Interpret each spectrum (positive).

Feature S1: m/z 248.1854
167.107 999 C10H15O2+
153.091 600 C9H13O2+
85.065 584 C5H9O+
213.112 336
135.080 305
195.101 274
185.117 241 C10H17O3+
93.070 222 C7H9+
125.096 205
107.085 202 C8H11+
149.096 167
95.086 164 C7H11+
109.065 158 C7H9O+
121.101 142
99.044 121 C5H7O2+
171.102 117 C9H15O3+
168.110 114
155.070 106
95.049 97 C6H7O+
124.087 85
139.112 79 C9H15O+
85.029 75 C4H5O2+
-> C12H26NO4+; most likely C12H22O4 as [M+NH4]+. No structure assigned. Observed at 88 s.

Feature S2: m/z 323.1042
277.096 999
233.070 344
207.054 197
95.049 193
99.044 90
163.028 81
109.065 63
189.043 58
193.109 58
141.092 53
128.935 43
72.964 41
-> No confident match or formula. Observed at 71 s.

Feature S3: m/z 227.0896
227.090 999 precursor
109.065 247 C7H9O+
126.055 244
183.102 230
151.075 191 C9H11O2+
165.091 162
193.086 136
149.096 129
95.049 123 C6H7O+
123.080 119
125.060 114 C7H9O2+
127.075 93 C7H11O2+
99.044 90 C5H7O2+
167.070 86 C9H11O3+
147.080 79
181.122 77
163.112 75
93.070 75 C7H9+
81.070 74 C6H9+
107.086 73 C8H11+
121.101 73
209.118 73
-> C9H16NaO5+; most likely C9H16O5 as [M+Na]+. No structure assigned. Another ion of the same compound would help confirm this. Observed at 90 s.

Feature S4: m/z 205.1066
123.080 999
151.075 557 C9H11O2+
169.086 354 C9H13O3+
187.096 242 C9H15O4+
95.086 217 C7H11+
141.091 156 C8H13O2+
81.070 123 C6H9+
124.084 100
105.070 97 C8H9+
152.079 68
79.054 60 C6H7+
170.089 42
109.065 28
188.100 24
125.060 24
97.065 23
133.065 22
96.089 16
142.095 14
99.044 14
174.026 14
67.054 13
-> C9H17O5+; most likely C9H16O5 as [M+H]+. No structure assigned. Observed at 90 s.

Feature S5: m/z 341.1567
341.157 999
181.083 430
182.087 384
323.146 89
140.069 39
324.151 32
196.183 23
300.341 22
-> No confident match or formula. Observed at 76 s.

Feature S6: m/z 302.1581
151.039 999 C8H7O3+
123.044 348 C7H7O2+
89.024 221 C3H5O3+
139.039 187 C7H7O3+
165.055 164 C9H9O3+
215.059 158
147.044 158 C9H7O2+
95.049 149 C6H7O+
137.060 133 C8H9O2+
99.044 118 C5H7O2+
87.044 117 C4H7O2+
181.049 67
163.039 67 C9H7O3+
95.086 59 C7H11+
125.060 59 C7H9O2+
155.070 58 C8H11O3+
111.080 53 C7H11O+
267.085 52
193.050 49
249.112 48 C14H17O4+
269.080 48
153.054 47 C8H9O3+
-> C14H24NO6+; most likely C14H20O6 as [M+NH4]+. No structure assigned. Observed at 77 s.

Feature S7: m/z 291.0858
139.039 999 C7H7O3+
123.044 530 C7H7O2+
147.044 185 C9H7O2+
239.128 168
165.055 159 C9H9O3+
209.117 132
99.044 120 C5H7O2+
237.112 119
255.122 110
125.060 108 C7H9O2+
221.118 104
140.042 87
109.065 87 C7H9O+
291.086 85 precursor
95.049 79 C6H7O+
227.128 79
207.065 74 C11H11O4+
151.076 64 C9H11O2+
257.139 62
191.106 60 C12H15O2+
195.101 56
211.133 56
-> Composition C15H15O6+; not identified further. Observed at 99 s.
Candidates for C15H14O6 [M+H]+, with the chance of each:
  34% epicatechin, Oc1cc(O)c2c(c1)OC(c1ccc(O)c(O)c1)C(O)C2
  5% 3`,4,4`,5,7-Pentahydroxyflavan, Oc1cc(O)c2c(c1)OC(c1ccc(O)c(O)c1)CC2O
  4% 2-(2,3-dihydroxyphenyl)-3,4-dihydro-2H-chromene-3,5,7-triol, Oc1cc(O)c2c(c1)OC(c1cccc(O)c1O)C(O)C2
  57% other

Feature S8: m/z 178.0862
178.086 999 precursor
160.076 670 C10H10NO+
147.044 637 C9H7O2+
119.049 528 C8H7O+
133.101 304
148.112 216
119.086 140 C9H11+
122.096 139 C8H12N+
58.066 133 C3H8N+
91.054 122 C7H7+
161.096 105
132.081 101 C9H10N+
134.096 91 C9H12N+
105.070 90 C8H9+
161.079 82
151.112 71
161.060 67 C10H9O2+
137.096 66
105.034 66 C7H5O+
135.080 59
93.070 54 C7H9+
95.049 54 C6H7O+
-> C10H12NO2+; most likely C10H11NO2 as [M+H]+. No structure assigned. Observed at 99 s.

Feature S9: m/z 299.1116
194.057 999 C10H10O4+•
209.081 448 C11H13O4+
251.091 318 C13H15O5+
185.081 290 C9H13O4+
259.065 246
192.078 237 C11H12O3+•
197.081 196 C10H13O4+
268.070 171
223.055 171
223.097 163 C12H15O4+
235.096 159 C13H15O4+
236.068 118 C12H12O5+•
195.061 117
208.073 115 C11H12O4+•
263.091 113 C14H15O5+
178.063 105 C10H10O3+•
220.073 101 C12H12O4+•
61.029 97 C2H5O2+
153.055 84 C8H9O3+
91.039 80 C3H7O3+
182.057 78
281.136 72
-> Composition C14H19O7+; not identified further. Observed at 102 s.

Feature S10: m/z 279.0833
279.083 999 precursor
149.023 290 C8H5O3+
101.059 77 C5H9O2+
95.049 69 C6H7O+
260.118 69
233.080 65 C11H14NaO4+
155.070 62 C8H11O3+
109.064 58 C7H9O+
57.070 57 C4H9+
123.080 55
83.049 55 C5H7O+
225.112 53
199.132 33
197.117 31
165.091 30 C10H13O2+
151.075 29 C9H11O2+
107.085 28 C8H11+
243.122 28
245.103 27
179.107 26
260.091 26
97.065 25 C6H9O+
-> C12H16NaO6+; most likely C12H16O6 as [M+Na]+. No structure assigned. Observed at 78 s.

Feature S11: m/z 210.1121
149.060 999 C9H9O2+
210.112 812 precursor
96.044 589 C5H6NO+
105.034 566 C7H5O+
151.075 442 C9H11O2+
109.065 292 C7H9O+
149.096 102
123.080 102
95.049 100 C6H7O+
99.044 95 C5H7O2+
165.091 94 C10H13O2+
193.086 93 C11H13O3+
147.080 89 C10H11O+
140.047 87
125.060 76 C7H9O2+
95.086 75 C7H11+
123.044 74 C7H7O2+
69.070 72 C5H9+
105.070 64 C8H9+
119.085 61 C9H11+
71.049 60 C4H7O+
193.122 60
-> Composition C11H16NO3+; not identified further. Observed at 84 s.

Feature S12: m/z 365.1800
347.168 999 C16H27O8+
365.179 989 precursor
348.171 163
185.081 100 C9H13O4+
167.070 48 C9H11O3+
153.055 47 C8H9O3+
168.074 29
137.060 27
205.045 26
71.049 18
170.057 16
99.044 15
109.065 14
125.060 13
85.028 13
-> C16H29O9+; most likely C16H28O9 as [M+H]+. No structure assigned. Another ion of the same compound would help confirm this. Observed at 98 s.

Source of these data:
Source: Homo sapiens
Mass spectrometer: Q Exactive
Material: arm skin swab
Method: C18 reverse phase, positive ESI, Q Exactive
Extract: ethanol-water (9:1)
Time: day 4
Repository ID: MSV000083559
